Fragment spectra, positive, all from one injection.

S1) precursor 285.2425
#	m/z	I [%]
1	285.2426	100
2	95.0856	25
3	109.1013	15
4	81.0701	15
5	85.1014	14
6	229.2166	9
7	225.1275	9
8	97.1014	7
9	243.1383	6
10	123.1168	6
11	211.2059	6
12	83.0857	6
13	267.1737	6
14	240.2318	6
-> Ion formula C17H33O3+; adduct and structure open. Confidence 1.00. Eluted at 588 s.
Assigned peaks: m/z 285.2426 precursor; m/z 229.2166 C14H29O2+ loss of C3H4O; m/z 211.2059 C14H27O+ loss of C3H6O2; m/z 123.1168 C9H15+ loss of C8H18O3; m/z 109.1013 C8H13+ loss of C9H20O3; m/z 97.1014 C7H13+ loss of C10H20O3; m/z 95.0856 C7H11+ loss of C10H22O3; m/z 85.1014 C6H13+; m/z 83.0857 C6H11+; m/z 81.0701 C6H9+

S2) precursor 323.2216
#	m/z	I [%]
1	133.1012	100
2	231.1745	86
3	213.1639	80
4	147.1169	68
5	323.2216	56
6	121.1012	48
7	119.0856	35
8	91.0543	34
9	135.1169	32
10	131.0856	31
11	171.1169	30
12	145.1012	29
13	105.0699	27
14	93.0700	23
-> Ion formula C19H31O4+; adduct and structure open. Confidence 1.00. Eluted at 548 s.
Assigned peaks: m/z 323.2216 precursor; m/z 231.1745 C16H23O+ loss of C3H8O3; m/z 213.1639 C16H21+ loss of C3H10O4; m/z 171.1169 C13H15+ loss of C6H16O4; m/z 147.1169 C11H15+ loss of C8H16O4; m/z 145.1012 C11H13+ loss of C8H18O4; m/z 135.1169 C10H15+ loss of C9H16O4; m/z 133.1012 C10H13+ loss of C9H18O4; m/z 131.0856 C10H11+ loss of C9H20O4; m/z 121.1012 C9H13+; m/z 119.0856 C9H11+; m/z 105.0699 C8H9+; m/z 93.0700 C7H9+; m/z 91.0543 C7H7+

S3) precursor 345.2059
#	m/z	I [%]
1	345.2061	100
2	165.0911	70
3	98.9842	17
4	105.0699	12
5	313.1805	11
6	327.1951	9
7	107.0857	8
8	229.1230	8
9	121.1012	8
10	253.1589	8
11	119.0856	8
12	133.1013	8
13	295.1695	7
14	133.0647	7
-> Ion formula C21H29O4+; adduct and structure open. Confidence 1.00. Eluted at 554 s.
Assigned peaks: m/z 345.2061 precursor; m/z 327.1951 C21H27O3+ loss of H2O; m/z 313.1805 C20H25O3+ loss of CH4O; m/z 295.1695 C20H23O2+ loss of CH6O2; m/z 253.1589 C18H21O+ loss of C3H8O3; m/z 229.1230 C15H17O2+ loss of C6H12O2; m/z 165.0911 C10H13O2+ loss of C11H16O2; m/z 133.1013 C10H13+; m/z 133.0647 C9H9O+; m/z 121.1012 C9H13+; m/z 119.0856 C9H11+; m/z 107.0857 C8H11+; m/z 105.0699 C8H9+

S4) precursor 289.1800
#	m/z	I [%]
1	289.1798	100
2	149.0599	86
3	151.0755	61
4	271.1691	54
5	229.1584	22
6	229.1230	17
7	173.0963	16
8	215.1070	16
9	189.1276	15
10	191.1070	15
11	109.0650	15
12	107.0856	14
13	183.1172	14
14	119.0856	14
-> Ion formula C18H25O3+; adduct and structure open. May be an in-source fragment. Confidence 1.00. Eluted at 559 s.
Assigned peaks: m/z 289.1798 precursor; m/z 271.1691 C18H23O2+ loss of H2O; m/z 229.1584 C16H21O+ loss of C2H4O2; m/z 229.1230 C15H17O2+ loss of C3H8O; m/z 215.1070 C14H15O2+ loss of C4H10O; m/z 191.1070 C12H15O2+ loss of C6H10O; m/z 189.1276 C13H17O+ loss of C5H8O2; m/z 183.1172 C14H15+ loss of C4H10O3; m/z 173.0963 C12H13O+ loss of C6H12O2; m/z 151.0755 C9H11O2+ loss of C9H14O; m/z 149.0599 C9H9O2+ loss of C9H16O; m/z 119.0856 C9H11+ loss of C9H14O3; m/z 109.0650 C7H9O+ loss of C11H16O2; m/z 107.0856 C8H11+ loss of C10H14O3

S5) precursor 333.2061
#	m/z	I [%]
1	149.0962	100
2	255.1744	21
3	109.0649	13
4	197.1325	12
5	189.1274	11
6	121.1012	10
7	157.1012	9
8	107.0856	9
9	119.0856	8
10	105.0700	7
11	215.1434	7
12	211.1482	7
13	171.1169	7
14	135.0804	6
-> Ion formula C20H29O4+; adduct and structure open. Confidence 1.00. Eluted at 561 s.
Assigned peaks: m/z 255.1744 C18H23O+ loss of C2H6O3; m/z 215.1434 C15H19O+ loss of C5H10O3; m/z 211.1482 C16H19+ loss of C4H10O4; m/z 197.1325 C15H17+ loss of C5H12O4; m/z 189.1274 C13H17O+ loss of C7H12O3; m/z 171.1169 C13H15+ loss of C7H14O4; m/z 157.1012 C12H13+ loss of C8H16O4; m/z 149.0962 C10H13O+ loss of C10H16O3; m/z 135.0804 C9H11O+ loss of C11H18O3; m/z 121.1012 C9H13+; m/z 119.0856 C9H11+; m/z 109.0649 C7H9O+; m/z 107.0856 C8H11+; m/z 105.0700 C8H9+

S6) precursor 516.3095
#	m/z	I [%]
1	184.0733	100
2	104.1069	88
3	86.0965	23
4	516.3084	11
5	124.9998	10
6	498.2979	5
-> Fragments are those of a lysophosphatidylcholine. Mass fits LPC 18:4, C26H46NO7P, as [M+H]+. Eluted at 559 s.
Assigned peaks: m/z 516.3084 precursor; m/z 498.2979 C26H45NO6P+ loss of H2O; m/z 184.0733 C5H15NO4P+; m/z 124.9998 C2H6O4P+; m/z 104.1069 C5H14NO+; m/z 86.0965 C5H12N+

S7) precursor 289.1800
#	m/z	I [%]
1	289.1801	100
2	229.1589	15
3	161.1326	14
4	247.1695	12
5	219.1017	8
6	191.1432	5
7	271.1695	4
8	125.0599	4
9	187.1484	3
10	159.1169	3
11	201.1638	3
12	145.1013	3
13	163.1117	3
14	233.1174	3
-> Ion formula C18H25O3+; adduct and structure open. Confidence 1.00. Eluted at 628 s.
Assigned peaks: m/z 289.1801 precursor; m/z 271.1695 C18H23O2+ loss of H2O; m/z 247.1695 C16H23O2+ loss of C2H2O; m/z 233.1174 C14H17O3+ loss of C4H8; m/z 229.1589 C16H21O+ loss of C2H4O2; m/z 219.1017 C13H15O3+ loss of C5H10; m/z 201.1638 C15H21+ loss of C3H4O3; m/z 191.1432 C13H19O+ loss of C5H6O2; m/z 187.1484 C14H19+ loss of C4H6O3; m/z 163.1117 C11H15O+ loss of C7H10O2; m/z 161.1326 C12H17+ loss of C6H8O3; m/z 159.1169 C12H15+ loss of C6H10O3; m/z 145.1013 C11H13+ loss of C7H12O3; m/z 125.0599 C7H9O2+ loss of C11H16O

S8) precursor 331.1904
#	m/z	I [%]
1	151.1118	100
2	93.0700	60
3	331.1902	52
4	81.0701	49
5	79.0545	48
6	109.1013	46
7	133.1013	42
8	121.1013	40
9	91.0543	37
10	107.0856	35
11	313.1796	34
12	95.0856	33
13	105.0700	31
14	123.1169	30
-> Ion formula C20H27O4+; adduct and structure open. Confidence 1.00. Eluted at 604 s.
Assigned peaks: m/z 331.1902 precursor; m/z 313.1796 C20H25O3+ loss of H2O; m/z 151.1118 C10H15O+ loss of C10H12O3; m/z 133.1013 C10H13+ loss of C10H14O4; m/z 123.1169 C9H15+; m/z 121.1013 C9H13+; m/z 109.1013 C8H13+; m/z 107.0856 C8H11+; m/z 105.0700 C8H9+; m/z 95.0856 C7H11+; m/z 93.0700 C7H9+; m/z 91.0543 C7H7+; m/z 81.0701 C6H9+; m/z 79.0545 C6H7+

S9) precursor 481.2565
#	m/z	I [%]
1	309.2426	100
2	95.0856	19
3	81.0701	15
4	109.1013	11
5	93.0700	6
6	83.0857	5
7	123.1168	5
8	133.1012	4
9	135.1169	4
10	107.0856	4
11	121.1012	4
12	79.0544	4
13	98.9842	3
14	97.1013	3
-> Lipid LPG 16:2 (C22H41O9P, [M+H]+); chains and positions are not fixed. Confidence 0.91. Eluted at 585 s.
Assigned peaks: m/z 309.2426 C19H33O3+ loss of C3H9O6P; m/z 135.1169 C10H15+; m/z 133.1012 C10H13+; m/z 123.1168 C9H15+; m/z 109.1013 C8H13+; m/z 95.0856 C7H11+; m/z 93.0700 C7H9+; m/z 83.0857 C6H11+; m/z 81.0701 C6H9+

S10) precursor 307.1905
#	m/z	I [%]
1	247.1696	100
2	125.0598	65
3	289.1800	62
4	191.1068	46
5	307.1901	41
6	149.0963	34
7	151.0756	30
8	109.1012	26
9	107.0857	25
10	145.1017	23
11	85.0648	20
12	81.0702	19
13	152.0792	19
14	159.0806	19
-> Ion formula C18H27O4+; adduct and structure open. Confidence 0.99. Eluted at 601 s.
Assigned peaks: m/z 307.1901 precursor; m/z 289.1800 C18H25O3+ loss of H2O; m/z 247.1696 C16H23O2+ loss of C2H4O2; m/z 191.1068 C12H15O2+ loss of C6H12O2; m/z 159.0806 C11H11O+ loss of C7H16O3; m/z 151.0756 C9H11O2+ loss of C9H16O2; m/z 149.0963 C10H13O+ loss of C8H14O3; m/z 145.1017 C11H13+ loss of C7H14O4; m/z 125.0598 C7H9O2+ loss of C11H18O2; m/z 109.1012 C8H13+ loss of C10H14O4; m/z 107.0857 C8H11+; m/z 85.0648 C5H9O+; m/z 81.0702 C6H9+

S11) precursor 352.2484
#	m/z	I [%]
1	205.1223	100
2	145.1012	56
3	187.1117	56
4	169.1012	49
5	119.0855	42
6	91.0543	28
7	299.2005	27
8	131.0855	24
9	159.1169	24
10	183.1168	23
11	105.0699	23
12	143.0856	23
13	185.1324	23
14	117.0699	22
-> Likely formula C20H30O4 ([M+NH4]+, ion C20H34NO4+). Confidence 0.99. Eluted at 550 s.
Assigned peaks: m/z 299.2005 C20H27O2+ loss of 2 H2O + NH3; m/z 205.1223 C13H17O2+ loss of C7H17NO2; m/z 187.1117 C13H15O+ loss of C7H19NO3; m/z 185.1324 C14H17+ loss of C6H17NO4; m/z 183.1168 C14H15+ loss of C6H19NO4; m/z 169.1012 C13H13+ loss of C7H21NO4; m/z 159.1169 C12H15+ loss of C8H19NO4; m/z 145.1012 C11H13+; m/z 143.0856 C11H11+; m/z 131.0855 C10H11+; m/z 119.0855 C9H11+; m/z 117.0699 C9H9+; m/z 105.0699 C8H9+; m/z 91.0543 C7H7+

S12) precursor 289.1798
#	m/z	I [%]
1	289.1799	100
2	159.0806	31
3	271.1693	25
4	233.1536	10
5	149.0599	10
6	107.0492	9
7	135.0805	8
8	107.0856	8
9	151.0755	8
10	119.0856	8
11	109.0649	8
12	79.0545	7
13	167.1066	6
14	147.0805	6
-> Ion formula C18H25O3+; adduct and structure open. May be an in-source fragment. Confidence 0.99. Eluted at 541 s.
Assigned peaks: m/z 289.1799 precursor; m/z 271.1693 C18H23O2+ loss of H2O; m/z 233.1536 C15H21O2+ loss of C3H4O; m/z 167.1066 C10H15O2+ loss of C8H10O; m/z 159.0806 C11H11O+ loss of C7H14O2; m/z 151.0755 C9H11O2+ loss of C9H14O; m/z 149.0599 C9H9O2+ loss of C9H16O; m/z 147.0805 C10H11O+ loss of C8H14O2; m/z 135.0805 C9H11O+ loss of C9H14O2; m/z 119.0856 C9H11+ loss of C9H14O3; m/z 109.0649 C7H9O+ loss of C11H16O2; m/z 107.0856 C8H11+ loss of C10H14O3; m/z 107.0492 C7H7O+ loss of C11H18O2; m/z 79.0545 C6H7+

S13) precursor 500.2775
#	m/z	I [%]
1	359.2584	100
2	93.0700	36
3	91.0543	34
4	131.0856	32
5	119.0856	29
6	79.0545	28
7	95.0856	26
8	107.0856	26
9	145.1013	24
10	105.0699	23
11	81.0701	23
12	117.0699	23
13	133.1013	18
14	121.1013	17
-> Lipid: LPE 20:5 (C25H42NO7P, [M+H]+). Eluted at 575 s.
Assigned peaks: m/z 359.2584 C23H35O3+ loss of C2H8NO4P; m/z 145.1013 C11H13+; m/z 133.1013 C10H13+; m/z 131.0856 C10H11+; m/z 121.1013 C9H13+; m/z 119.0856 C9H11+; m/z 117.0699 C9H9+; m/z 107.0856 C8H11+; m/z 105.0699 C8H9+; m/z 95.0856 C7H11+; m/z 93.0700 C7H9+; m/z 91.0543 C7H7+; m/z 81.0701 C6H9+; m/z 79.0545 C6H7+

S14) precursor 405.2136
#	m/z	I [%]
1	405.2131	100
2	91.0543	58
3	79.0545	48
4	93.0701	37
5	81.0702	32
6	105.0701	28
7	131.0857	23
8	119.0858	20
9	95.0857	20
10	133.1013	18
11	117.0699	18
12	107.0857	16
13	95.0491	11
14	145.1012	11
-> Formula only (level 4): C19H32O9, [M+H]+. Eluted at 631 s.
Assigned peaks: m/z 405.2131 precursor; m/z 145.1012 C11H13+; m/z 133.1013 C10H13+; m/z 131.0857 C10H11+; m/z 119.0858 C9H11+; m/z 117.0699 C9H9+; m/z 107.0857 C8H11+; m/z 105.0701 C8H9+; m/z 95.0857 C7H11+; m/z 95.0491 C6H7O+; m/z 93.0701 C7H9+; m/z 91.0543 C7H7+; m/z 81.0702 C6H9+; m/z 79.0545 C6H7+

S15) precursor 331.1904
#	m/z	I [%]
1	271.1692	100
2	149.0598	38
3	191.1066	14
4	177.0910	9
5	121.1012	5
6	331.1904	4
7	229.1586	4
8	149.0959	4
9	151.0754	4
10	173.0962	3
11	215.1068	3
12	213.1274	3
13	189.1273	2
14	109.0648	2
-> Likely formula C20H26O4 ([M+H]+, ion C20H27O4+). Confidence 0.84. Eluted at 616 s.
Assigned peaks: m/z 331.1904 precursor; m/z 271.1692 C18H23O2+ loss of C2H4O2; m/z 229.1586 C16H21O+ loss of C4H6O3; m/z 191.1066 C12H15O2+ loss of C8H12O2; m/z 177.0910 C11H13O2+ loss of C9H14O2; m/z 149.0959 C10H13O+ loss of C10H14O3; m/z 149.0598 C9H9O2+ loss of C11H18O2; m/z 121.1012 C9H13+

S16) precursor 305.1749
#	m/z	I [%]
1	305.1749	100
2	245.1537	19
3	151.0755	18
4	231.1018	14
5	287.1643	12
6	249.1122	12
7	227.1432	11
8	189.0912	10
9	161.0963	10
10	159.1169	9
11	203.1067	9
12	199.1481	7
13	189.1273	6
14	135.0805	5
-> Ion formula C18H25O4+; adduct and structure open. Confidence 0.99. Eluted at 559 s.
Assigned peaks: m/z 305.1749 precursor; m/z 287.1643 C18H23O3+ loss of H2O; m/z 249.1122 C14H17O4+ loss of C4H8; m/z 245.1537 C16H21O2+ loss of C2H4O2; m/z 231.1018 C14H15O3+ loss of C4H10O; m/z 227.1432 C16H19O+ loss of C2H6O3; m/z 203.1067 C13H15O2+ loss of C5H10O2; m/z 199.1481 C15H19+ loss of C3H6O4; m/z 189.1273 C13H17O+ loss of C5H8O3; m/z 189.0912 C12H13O2+ loss of C6H12O2; m/z 161.0963 C11H13O+ loss of C7H12O3; m/z 159.1169 C12H15+ loss of C6H10O4; m/z 151.0755 C9H11O2+ loss of C9H14O2; m/z 135.0805 C9H11O+ loss of C9H14O3

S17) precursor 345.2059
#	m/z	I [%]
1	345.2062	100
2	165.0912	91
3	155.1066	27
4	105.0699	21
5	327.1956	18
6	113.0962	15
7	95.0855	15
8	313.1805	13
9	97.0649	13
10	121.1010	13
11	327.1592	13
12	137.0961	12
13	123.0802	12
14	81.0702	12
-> Ion formula C21H29O4+; adduct and structure open. Confidence 1.00. Eluted at 545 s.
Assigned peaks: m/z 345.2062 precursor; m/z 327.1956 C21H27O3+ loss of H2O; m/z 313.1805 C20H25O3+ loss of CH4O; m/z 165.0912 C10H13O2+ loss of C11H16O2; m/z 155.1066 C9H15O2+ loss of C12H14O2; m/z 137.0961 C9H13O+; m/z 123.0802 C8H11O+; m/z 121.1010 C9H13+; m/z 113.0962 C7H13O+; m/z 105.0699 C8H9+; m/z 97.0649 C6H9O+; m/z 95.0855 C7H11+; m/z 81.0702 C6H9+

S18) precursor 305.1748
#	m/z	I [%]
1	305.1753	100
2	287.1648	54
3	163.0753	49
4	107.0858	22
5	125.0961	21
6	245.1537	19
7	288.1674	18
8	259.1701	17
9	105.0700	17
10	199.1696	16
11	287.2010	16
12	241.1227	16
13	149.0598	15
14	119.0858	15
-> Ion formula C18H25O4+; adduct and structure open. Confidence 1.00. Eluted at 544 s.
Assigned peaks: m/z 305.1753 precursor; m/z 287.1648 C18H23O3+ loss of H2O; m/z 259.1701 C17H23O2+ loss of CH2O2; m/z 245.1537 C16H21O2+ loss of C2H4O2; m/z 241.1227 C16H17O2+ loss of C2H8O2; m/z 163.0753 C10H11O2+ loss of C8H14O2; m/z 149.0598 C9H9O2+ loss of C9H16O2; m/z 125.0961 C8H13O+ loss of C10H12O3; m/z 119.0858 C9H11+ loss of C9H14O4; m/z 107.0858 C8H11+ loss of C10H14O4; m/z 105.0700 C8H9+

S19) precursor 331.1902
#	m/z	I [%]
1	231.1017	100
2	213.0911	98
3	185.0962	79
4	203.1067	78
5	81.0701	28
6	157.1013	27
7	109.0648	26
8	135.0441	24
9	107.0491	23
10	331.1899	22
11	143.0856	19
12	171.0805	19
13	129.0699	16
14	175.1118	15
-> Ion formula C20H27O4+; adduct and structure open. Confidence 0.99. Eluted at 547 s.
Assigned peaks: m/z 331.1899 precursor; m/z 231.1017 C14H15O3+ loss of C6H12O; m/z 213.0911 C14H13O2+ loss of C6H14O2; m/z 203.1067 C13H15O2+ loss of C7H12O2; m/z 185.0962 C13H13O+ loss of C7H14O3; m/z 175.1118 C12H15O+ loss of C8H12O3; m/z 171.0805 C12H11O+ loss of C8H16O3; m/z 157.1013 C12H13+ loss of C8H14O4; m/z 143.0856 C11H11+ loss of C9H16O4; m/z 135.0441 C8H7O2+ loss of C12H20O2; m/z 129.0699 C10H9+; m/z 109.0648 C7H9O+; m/z 107.0491 C7H7O+; m/z 81.0701 C6H9+

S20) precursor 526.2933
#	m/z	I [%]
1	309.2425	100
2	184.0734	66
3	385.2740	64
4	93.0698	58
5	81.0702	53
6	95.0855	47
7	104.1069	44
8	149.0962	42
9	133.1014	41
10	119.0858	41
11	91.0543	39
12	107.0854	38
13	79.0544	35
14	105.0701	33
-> Ion formula C27H45NO7P+; adduct and structure open. Likely class: Glycerophospholipids. Confidence 0.99. Eluted at 589 s.
Assigned peaks: m/z 385.2740 C25H37O3+ loss of C2H8NO4P; m/z 309.2425 C19H33O3+; m/z 184.0734 C5H15NO4P+; m/z 149.0962 C10H13O+; m/z 133.1014 C10H13+; m/z 119.0858 C9H11+; m/z 107.0854 C8H11+; m/z 105.0701 C8H9+; m/z 104.1069 C5H14NO+; m/z 95.0855 C7H11+; m/z 93.0698 C7H9+; m/z 91.0543 C7H7+; m/z 81.0702 C6H9+; m/z 79.0544 C6H7+

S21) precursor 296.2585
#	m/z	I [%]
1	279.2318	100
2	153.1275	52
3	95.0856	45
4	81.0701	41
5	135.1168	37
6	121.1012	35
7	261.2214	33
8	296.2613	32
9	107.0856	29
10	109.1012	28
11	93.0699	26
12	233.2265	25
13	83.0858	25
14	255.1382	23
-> Ion formula C18H34NO2+; adduct and structure open. Confidence 1.00. Eluted at 611 s.
Assigned peaks: m/z 296.2613 precursor; m/z 279.2318 C18H31O2+ loss of NH3; m/z 261.2214 C18H29O+ loss of H2O + NH3; m/z 233.2265 C17H29+ loss of CH5NO2; m/z 153.1275 C10H17O+ loss of C8H17NO; m/z 135.1168 C10H15+ loss of C8H19NO2; m/z 121.1012 C9H13+ loss of C9H21NO2; m/z 109.1012 C8H13+ loss of C10H21NO2; m/z 107.0856 C8H11+ loss of C10H23NO2; m/z 95.0856 C7H11+; m/z 93.0699 C7H9+; m/z 83.0858 C6H11+; m/z 81.0701 C6H9+

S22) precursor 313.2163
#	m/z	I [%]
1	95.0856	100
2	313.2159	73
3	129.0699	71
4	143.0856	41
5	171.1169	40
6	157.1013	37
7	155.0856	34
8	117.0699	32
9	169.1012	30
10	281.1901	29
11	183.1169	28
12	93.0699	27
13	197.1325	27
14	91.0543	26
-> Ion formula C21H29O2+; adduct and structure open. Confidence 1.00. Eluted at 592 s.
Assigned peaks: m/z 313.2159 precursor; m/z 281.1901 C20H25O+ loss of CH4O; m/z 197.1325 C15H17+ loss of C6H12O2; m/z 183.1169 C14H15+ loss of C7H14O2; m/z 171.1169 C13H15+ loss of C8H14O2; m/z 169.1012 C13H13+ loss of C8H16O2; m/z 157.1013 C12H13+ loss of C9H16O2; m/z 155.0856 C12H11+ loss of C9H18O2; m/z 143.0856 C11H11+ loss of C10H18O2; m/z 129.0699 C10H9+ loss of C11H20O2; m/z 117.0699 C9H9+ loss of C12H20O2; m/z 95.0856 C7H11+; m/z 93.0699 C7H9+; m/z 91.0543 C7H7+

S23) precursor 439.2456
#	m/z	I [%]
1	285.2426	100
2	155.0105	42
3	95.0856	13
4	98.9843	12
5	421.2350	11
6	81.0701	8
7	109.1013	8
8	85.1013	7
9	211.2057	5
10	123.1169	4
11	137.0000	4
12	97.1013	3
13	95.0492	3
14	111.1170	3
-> Ion formula C20H40O8P+; adduct and structure open. Confidence 0.97. Eluted at 612 s.
Assigned peaks: m/z 421.2350 C20H38O7P+ loss of H2O; m/z 285.2426 C17H33O3+ loss of C3H7O5P; m/z 211.2057 C14H27O+; m/z 155.0105 C3H8O5P+; m/z 123.1169 C9H15+; m/z 109.1013 C8H13+; m/z 98.9843 H4O4P+; m/z 95.0856 C7H11+; m/z 85.1013 C6H13+; m/z 81.0701 C6H9+

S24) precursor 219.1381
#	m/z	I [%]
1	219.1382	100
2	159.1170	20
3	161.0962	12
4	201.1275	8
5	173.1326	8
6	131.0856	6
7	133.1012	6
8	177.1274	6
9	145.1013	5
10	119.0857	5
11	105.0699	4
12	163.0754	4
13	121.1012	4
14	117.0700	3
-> Ion formula C14H19O2+; adduct and structure open. Confidence 1.00. Eluted at 562 s.
Assigned peaks: m/z 219.1382 precursor; m/z 201.1275 C14H17O+ loss of H2O; m/z 177.1274 C12H17O+ loss of C2H2O; m/z 173.1326 C13H17+ loss of CH2O2; m/z 163.0754 C10H11O2+ loss of C4H8; m/z 161.0962 C11H13O+ loss of C3H6O; m/z 159.1170 C12H15+ loss of C2H4O2; m/z 145.1013 C11H13+ loss of C3H6O2; m/z 133.1012 C10H13+ loss of C4H6O2; m/z 131.0856 C10H11+ loss of C4H8O2; m/z 121.1012 C9H13+ loss of C5H6O2; m/z 119.0857 C9H11+ loss of C5H8O2; m/z 117.0700 C9H9+ loss of C5H10O2; m/z 105.0699 C8H9+ loss of C6H10O2

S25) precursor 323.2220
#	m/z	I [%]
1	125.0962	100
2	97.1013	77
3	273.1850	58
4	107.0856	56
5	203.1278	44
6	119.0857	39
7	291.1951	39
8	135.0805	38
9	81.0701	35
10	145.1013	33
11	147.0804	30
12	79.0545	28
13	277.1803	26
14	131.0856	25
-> Likely formula C19H30O4 ([M+H]+, ion C19H31O4+). Confidence 0.80. Eluted at 585 s.
Assigned peaks: m/z 291.1951 C18H27O3+ loss of CH4O; m/z 277.1803 C17H25O3+ loss of C2H6O; m/z 273.1850 C18H25O2+ loss of CH6O2; m/z 203.1278 C10H19O4+ loss of C9H12; m/z 147.0804 C10H11O+ loss of C9H20O3; m/z 145.1013 C11H13+ loss of C8H18O4; m/z 135.0805 C9H11O+ loss of C10H20O3; m/z 131.0856 C10H11+ loss of C9H20O4; m/z 125.0962 C8H13O+ loss of C11H18O3; m/z 119.0857 C9H11+; m/z 107.0856 C8H11+; m/z 97.1013 C7H13+; m/z 81.0701 C6H9+; m/z 79.0545 C6H7+

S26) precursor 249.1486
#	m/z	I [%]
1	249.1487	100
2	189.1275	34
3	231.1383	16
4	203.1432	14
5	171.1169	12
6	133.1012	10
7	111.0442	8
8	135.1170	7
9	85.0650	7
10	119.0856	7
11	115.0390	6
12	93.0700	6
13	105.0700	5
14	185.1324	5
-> Ion formula C15H21O3+; adduct and structure open. Confidence 1.00. Eluted at 580 s.
Assigned peaks: m/z 249.1487 precursor; m/z 231.1383 C15H19O2+ loss of H2O; m/z 203.1432 C14H19O+ loss of CH2O2; m/z 189.1275 C13H17O+ loss of C2H4O2; m/z 185.1324 C14H17+ loss of CH2O2 + H2O; m/z 171.1169 C13H15+ loss of C2H6O3; m/z 135.1170 C10H15+ loss of C5H6O3; m/z 133.1012 C10H13+ loss of C5H8O3; m/z 119.0856 C9H11+ loss of C6H10O3; m/z 115.0390 C5H7O3+ loss of C10H14; m/z 111.0442 C6H7O2+ loss of C9H14O; m/z 105.0700 C8H9+ loss of C7H12O3; m/z 93.0700 C7H9+ loss of C8H12O3; m/z 85.0650 C5H9O+ loss of C10H12O2

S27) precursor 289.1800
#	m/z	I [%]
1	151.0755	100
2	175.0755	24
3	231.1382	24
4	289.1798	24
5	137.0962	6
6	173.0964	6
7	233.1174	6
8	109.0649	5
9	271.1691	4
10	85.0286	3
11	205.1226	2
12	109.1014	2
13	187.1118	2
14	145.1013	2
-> Ion formula C18H25O3+; adduct and structure open. May be an in-source fragment. Confidence 1.00. Eluted at 565 s.
Assigned peaks: m/z 289.1798 precursor; m/z 233.1174 C14H17O3+ loss of C4H8; m/z 231.1382 C15H19O2+ loss of C3H6O; m/z 175.0755 C11H11O2+ loss of C7H14O; m/z 173.0964 C12H13O+ loss of C6H12O2; m/z 151.0755 C9H11O2+ loss of C9H14O; m/z 137.0962 C9H13O+ loss of C9H12O2; m/z 109.0649 C7H9O+ loss of C11H16O2

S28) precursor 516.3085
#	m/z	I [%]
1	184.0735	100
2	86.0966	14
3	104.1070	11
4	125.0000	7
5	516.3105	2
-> lysophosphatidylcholine; LPC 18:4; C26H46NO7P; [M+H]+. Double-bond position and branching are not determined. Eluted at 558 s.
Assigned peaks: m/z 516.3105 precursor; m/z 184.0735 C5H15NO4P+; m/z 125.0000 C2H6O4P+; m/z 104.1070 C5H14NO+; m/z 86.0966 C5H12N+

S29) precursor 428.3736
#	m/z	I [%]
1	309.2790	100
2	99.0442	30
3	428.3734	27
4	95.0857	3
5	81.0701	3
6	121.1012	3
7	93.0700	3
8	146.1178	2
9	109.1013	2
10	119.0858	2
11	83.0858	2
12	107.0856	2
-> Ion formula C25H50NO4+; adduct and structure open. Confidence 0.91. Eluted at 616 s.
Assigned peaks: m/z 428.3734 precursor; m/z 309.2790 C20H37O2+ loss of C5H13NO2; m/z 99.0442 C5H7O2+

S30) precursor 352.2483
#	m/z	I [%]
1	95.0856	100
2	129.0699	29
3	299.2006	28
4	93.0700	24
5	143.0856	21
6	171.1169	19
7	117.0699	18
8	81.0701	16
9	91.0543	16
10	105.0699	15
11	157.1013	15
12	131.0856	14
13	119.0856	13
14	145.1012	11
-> Likely formula C20H30O4 ([M+NH4]+, ion C20H34NO4+). Confidence 0.86. Eluted at 539 s.
Assigned peaks: m/z 299.2006 C20H27O2+ loss of 2 H2O + NH3; m/z 171.1169 C13H15+ loss of C7H19NO4; m/z 157.1013 C12H13+ loss of C8H21NO4; m/z 145.1012 C11H13+; m/z 143.0856 C11H11+; m/z 131.0856 C10H11+; m/z 129.0699 C10H9+; m/z 119.0856 C9H11+; m/z 117.0699 C9H9+; m/z 105.0699 C8H9+; m/z 95.0856 C7H11+; m/z 93.0700 C7H9+; m/z 91.0543 C7H7+; m/z 81.0701 C6H9+

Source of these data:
Source given for the study: Ocean Environmental Samples
Instrument: Q Exactive
Sample metadata: method: Q Exactive
Title: 220420 EcoHABMBARI0421 EnvMetabOrbi
